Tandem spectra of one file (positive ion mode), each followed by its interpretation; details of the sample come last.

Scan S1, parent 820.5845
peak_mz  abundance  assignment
184.0733  999  C5H15NO4P+
86.0972  84  C5H12N+
124.9998  38
162.9555  19
267.1957  14
724.9689  14
190.0087  14
306.1614  13
504.2485  13
383.0350  12
148.0172  12
60.0817  11
-> Ion formula C47H83NO8P+; adduct and structure open. Likely class: Glycerophospholipids. Confidence 0.99. It comes off at 2.8 min. Energy setting: 30.

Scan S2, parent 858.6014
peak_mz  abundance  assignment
184.0735  999  C5H15NO4P+
86.0972  96  C5H12N+
424.7990  72
229.2557  72
663.2195  69
229.2322  66
329.1047  64
506.1516  62
-> Fragments are those of a phosphatidylcholine. Mass fits PC 42:8, C50H84NO8P, as [M+H]+. It comes off at 2.8 min. Energy setting: 30.

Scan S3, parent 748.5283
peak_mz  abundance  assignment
184.0734  999  C5H15NO4P+
185.0769  215
361.2745  146  C23H37O3+
86.0973  88  C5H12N+
95.0860  87  C7H11+
67.0553  83  C5H7+
81.0706  82  C6H9+
91.0548  81  C7H7+
119.0857  68  C9H11+
186.0775  68
79.0550  62  C6H7+
133.1014  61  C10H13+
203.1793  59
93.0705  57  C7H9+
131.0853  56  C10H11+
105.0702  55  C8H9+
388.2599  55
121.1015  50  C9H13+
359.2583  50  C23H35O3+
109.1015  40  C8H13+
107.0860  39
69.0709  39
145.1010  36
125.0001  36
147.1174  28
83.0861  27
135.1170  26
97.0655  25
-> Ion formula C43H75NO7P+; adduct and structure open. Likely class: Glycerophospholipids. Confidence 0.96. It comes off at 2.8 min. Energy setting: 30.

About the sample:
Organism or sample type: Homo sapiens
MS platform: Thermo Q Exactive Orbitrap
Material: whole blood
Extract: methanol
Clinical group: healthy control
Method: reversed-phase C18, positive mode
Sample: sample source: Whole blood; disease state: Healthy control
Title: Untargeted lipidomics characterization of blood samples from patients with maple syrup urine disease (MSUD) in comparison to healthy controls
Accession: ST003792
